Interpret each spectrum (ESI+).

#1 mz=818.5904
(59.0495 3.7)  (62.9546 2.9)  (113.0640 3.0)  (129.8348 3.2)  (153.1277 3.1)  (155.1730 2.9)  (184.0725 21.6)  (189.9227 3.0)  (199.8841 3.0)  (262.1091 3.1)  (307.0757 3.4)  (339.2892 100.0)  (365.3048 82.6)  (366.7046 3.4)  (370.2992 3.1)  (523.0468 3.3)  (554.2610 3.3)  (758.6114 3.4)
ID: The ion is C44H85NO10P+. Likely class: Glycerophospholipids.
Assigned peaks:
365.3048 C23H41O3+
339.2892 C21H39O3+
184.0725 C5H15NO4P+

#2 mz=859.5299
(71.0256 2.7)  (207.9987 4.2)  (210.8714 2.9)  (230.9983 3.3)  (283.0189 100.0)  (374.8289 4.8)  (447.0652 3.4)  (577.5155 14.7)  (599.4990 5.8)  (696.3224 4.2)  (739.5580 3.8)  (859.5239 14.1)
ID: C43H81NaO13P+; most likely C43H81O13P as [M+Na]+. No structure assigned. Likely class: Glycerophospholipids.
Assigned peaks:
859.5239 precursor
599.4990 C37H68NaO4+
577.5155 C35H70NaO4+
283.0189 C6H13NaO9P+

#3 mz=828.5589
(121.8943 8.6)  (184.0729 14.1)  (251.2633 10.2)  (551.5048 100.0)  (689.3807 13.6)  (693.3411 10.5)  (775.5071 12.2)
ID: Lipid: PI 32:0 (C41H79O13P, [M+NH4]+).
Assigned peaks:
551.5048 C35H67O4+

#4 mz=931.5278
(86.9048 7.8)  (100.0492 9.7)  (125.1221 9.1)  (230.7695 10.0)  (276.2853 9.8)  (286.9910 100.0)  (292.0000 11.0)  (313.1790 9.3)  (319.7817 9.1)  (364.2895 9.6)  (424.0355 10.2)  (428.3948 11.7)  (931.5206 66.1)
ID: Unassigned.

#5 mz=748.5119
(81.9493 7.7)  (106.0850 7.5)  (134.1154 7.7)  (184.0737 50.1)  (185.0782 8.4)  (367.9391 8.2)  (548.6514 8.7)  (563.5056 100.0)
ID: Lipid: PS 33:1 (C39H74NO10P, [M+H]+). Only the total of carbons and double bonds is known.
Assigned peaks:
563.5056 C36H67O4+ (loss of C3H8NO6P)

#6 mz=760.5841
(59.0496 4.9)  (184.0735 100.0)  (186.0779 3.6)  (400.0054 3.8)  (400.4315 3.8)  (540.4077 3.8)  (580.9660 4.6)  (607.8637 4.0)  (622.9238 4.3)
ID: Level 3: PC 34:1 | C42H82NO8P | [M+H]+. Sum composition; the individual chains are not resolved.
Assigned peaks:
184.0735 C5H15NO4P+
59.0496 C3H7O+

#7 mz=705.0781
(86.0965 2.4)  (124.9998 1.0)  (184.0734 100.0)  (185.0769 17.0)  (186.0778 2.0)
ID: Level 4: C19H21FN6O22 | [M+H]+.
Assigned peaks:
184.0734 C4H11FN3O4+

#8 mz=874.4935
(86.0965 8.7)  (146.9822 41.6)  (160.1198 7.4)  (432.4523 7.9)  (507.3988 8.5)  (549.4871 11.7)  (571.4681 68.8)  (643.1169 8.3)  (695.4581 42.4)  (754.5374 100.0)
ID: No annotation.

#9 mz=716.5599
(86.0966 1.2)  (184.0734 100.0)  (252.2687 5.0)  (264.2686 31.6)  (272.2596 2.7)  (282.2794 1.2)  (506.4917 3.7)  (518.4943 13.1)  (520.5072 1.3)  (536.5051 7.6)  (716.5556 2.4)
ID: Level 3: PC O-32:2 | C40H78NO7P | [M+H]+.
Assigned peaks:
716.5556 precursor
536.5051 C34H66NO3+ (loss of C6H13O4P)
518.4943 C34H64NO2+ (loss of C6H15O5P)
264.2686 C18H34N+
252.2687 C17H34N+
184.0734 C5H15NO4P+

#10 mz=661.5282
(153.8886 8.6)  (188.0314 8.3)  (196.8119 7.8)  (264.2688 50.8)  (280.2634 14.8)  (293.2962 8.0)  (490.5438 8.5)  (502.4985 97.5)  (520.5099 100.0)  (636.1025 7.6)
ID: [M+H]+ of PE-Cer 34:1;O2, C36H73N2O6P.
Assigned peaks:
520.5099 C34H66NO2+ (loss of C2H8NO4P)
502.4985 C34H64NO+ (loss of C2H10NO5P)
293.2962 C19H37N2+
280.2634 C18H34NO+
264.2688 C18H34N+
188.0314 C3H11NO6P+

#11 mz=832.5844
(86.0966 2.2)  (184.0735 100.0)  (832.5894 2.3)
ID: C48H83NO8P+; most likely C48H82NO8P as [M+H]+. No structure assigned. Likely class: Glycerophospholipids.
Assigned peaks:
832.5894 precursor
184.0735 C5H15NO4P+

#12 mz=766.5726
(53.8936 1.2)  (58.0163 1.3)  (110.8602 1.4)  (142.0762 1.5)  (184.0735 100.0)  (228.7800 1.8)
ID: [M+H]+ of PC O-36:5, C44H80NO7P (rule-based lipid annotation).
Assigned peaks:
184.0735 C5H15NO4P+

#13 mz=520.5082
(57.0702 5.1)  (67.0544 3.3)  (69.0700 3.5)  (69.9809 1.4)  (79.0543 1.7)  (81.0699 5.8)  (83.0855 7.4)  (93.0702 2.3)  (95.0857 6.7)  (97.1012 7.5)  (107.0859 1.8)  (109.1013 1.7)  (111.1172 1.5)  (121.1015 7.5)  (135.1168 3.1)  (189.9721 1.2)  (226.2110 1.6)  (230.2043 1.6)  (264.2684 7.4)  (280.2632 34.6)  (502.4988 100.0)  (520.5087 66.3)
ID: The ion is C34H66NO2+.
Assigned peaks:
520.5087 precursor
502.4988 C34H64NO+ (loss of H2O)
280.2632 C18H34NO+
264.2684 C18H34N+
121.1015 C9H13+
97.1012 C7H13+
95.0857 C7H11+
83.0855 C6H11+
81.0699 C6H9+
57.0702 C4H9+

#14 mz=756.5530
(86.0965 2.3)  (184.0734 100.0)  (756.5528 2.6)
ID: C42H79NO8P+; most likely C42H78NO8P as [M+H]+. No structure assigned. Likely class: Glycerophospholipids.
Assigned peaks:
756.5528 precursor
184.0734 C5H15NO4P+

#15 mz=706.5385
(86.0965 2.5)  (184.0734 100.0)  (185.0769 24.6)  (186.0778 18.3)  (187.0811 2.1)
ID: Level 3: PC 30:0 | C38H76NO8P | [M+H]+.
Assigned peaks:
184.0734 C5H15NO4P+

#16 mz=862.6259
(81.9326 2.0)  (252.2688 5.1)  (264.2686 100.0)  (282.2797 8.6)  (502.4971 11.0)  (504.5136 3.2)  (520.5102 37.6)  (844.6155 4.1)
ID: C46H87NO13, seen as [M+H]+: Hex2Cer 18:1;O2/16:0. Double-bond positions are not determined. Compound class: dihexosylceramide.
Assigned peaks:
844.6155 C46H86NO12+ (loss of H2O)
520.5102 C34H66NO2+
504.5136 C34H66NO+
502.4971 C34H64NO+
282.2797 C18H36NO+
264.2686 C18H34N+
252.2688 C17H34N+

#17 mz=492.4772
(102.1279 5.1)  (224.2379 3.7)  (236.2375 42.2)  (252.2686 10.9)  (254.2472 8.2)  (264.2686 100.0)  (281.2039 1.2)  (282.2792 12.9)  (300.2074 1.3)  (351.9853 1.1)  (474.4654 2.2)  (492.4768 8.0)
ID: Lipid: Cer 32:1;O2 (C32H63NO3, [M+H-H2O]+). Only the total of carbons and double bonds is known.
Assigned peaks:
492.4768 precursor
282.2792 C18H36NO+
264.2686 C18H34N+
254.2472 C16H32NO+
252.2686 C17H34N+
236.2375 C16H30N+
102.1279 C6H16N+

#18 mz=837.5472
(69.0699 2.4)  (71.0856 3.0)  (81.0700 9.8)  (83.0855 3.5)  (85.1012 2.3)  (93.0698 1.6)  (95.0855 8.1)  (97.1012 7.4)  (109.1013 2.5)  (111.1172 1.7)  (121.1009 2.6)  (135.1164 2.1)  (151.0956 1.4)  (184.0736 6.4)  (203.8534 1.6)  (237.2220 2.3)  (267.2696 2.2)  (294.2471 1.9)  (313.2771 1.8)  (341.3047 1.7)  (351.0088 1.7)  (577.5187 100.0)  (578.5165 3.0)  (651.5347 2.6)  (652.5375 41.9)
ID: C43H82O13P+; most likely C43H81O13P as [M+H]+. No structure assigned. Likely class: Glycerophospholipids.
Assigned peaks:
577.5187 C37H69O4+
97.1012 C7H13+
95.0855 C7H11+
81.0700 C6H9+

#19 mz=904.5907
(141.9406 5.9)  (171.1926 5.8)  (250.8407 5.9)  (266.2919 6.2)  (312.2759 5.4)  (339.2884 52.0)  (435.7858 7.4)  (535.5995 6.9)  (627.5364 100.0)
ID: phosphatidylinositol; PI 38:4; C47H83O13P; [M+NH4]+. Only the total of carbons and double bonds is known.
Assigned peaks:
627.5364 C41H71O4+
339.2884 C21H39O3+

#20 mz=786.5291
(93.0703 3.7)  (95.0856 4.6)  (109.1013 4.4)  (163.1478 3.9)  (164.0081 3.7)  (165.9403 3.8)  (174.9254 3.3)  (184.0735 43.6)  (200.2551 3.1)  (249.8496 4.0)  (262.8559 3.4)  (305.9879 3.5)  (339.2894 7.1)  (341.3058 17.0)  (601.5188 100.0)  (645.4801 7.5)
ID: [M+H]+ of PS 36:3, C42H76NO10P (rule-based lipid annotation).
Assigned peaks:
601.5188 C39H69O4+ (loss of C3H8NO6P)
341.3058 C21H41O3+
339.2894 C21H39O3+
109.1013 C8H13+
95.0856 C7H11+

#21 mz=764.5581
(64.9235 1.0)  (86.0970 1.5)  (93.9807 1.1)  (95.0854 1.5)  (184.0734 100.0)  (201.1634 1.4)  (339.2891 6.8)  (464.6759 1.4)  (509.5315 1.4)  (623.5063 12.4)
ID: [M+H]+ of PC O-36:6, C44H78NO7P (rule-based lipid annotation).
Assigned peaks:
623.5063 C41H67O4+ (loss of C3H12NO3P)
339.2891 C21H39O3+
184.0734 C5H15NO4P+

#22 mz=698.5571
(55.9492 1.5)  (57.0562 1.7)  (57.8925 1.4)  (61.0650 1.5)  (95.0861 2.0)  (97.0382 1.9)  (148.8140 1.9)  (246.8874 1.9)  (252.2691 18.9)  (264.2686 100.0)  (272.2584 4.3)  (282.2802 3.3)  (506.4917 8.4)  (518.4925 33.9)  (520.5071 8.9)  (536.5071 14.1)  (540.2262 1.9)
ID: [M+H]+ of HexCer 18:1;O2/16:1, C40H75NO8 (rule-based lipid annotation). Double-bond positions are not determined.
Assigned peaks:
520.5071 C34H66NO2+ (loss of C6H10O6)
518.4925 C34H64NO2+ (loss of C6H12O6)
506.4917 C33H64NO2+ (loss of C7H12O6)
272.2584 C16H34NO2+
264.2686 C18H34N+
252.2691 C17H34N+

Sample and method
Species: Homo sapiens
Mass spectrometer: Thermo Q Exactive Orbitrap
Study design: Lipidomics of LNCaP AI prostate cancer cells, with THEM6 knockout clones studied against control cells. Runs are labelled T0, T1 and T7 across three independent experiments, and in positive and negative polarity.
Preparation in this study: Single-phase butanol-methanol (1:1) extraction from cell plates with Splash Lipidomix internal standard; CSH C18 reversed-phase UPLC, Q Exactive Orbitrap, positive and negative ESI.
Material: LNCaP AI cells
Strain: LNCaP AI
Extract: butanol-methanol (1:1)
Method: positive polarity, reversed-phase C18
Title: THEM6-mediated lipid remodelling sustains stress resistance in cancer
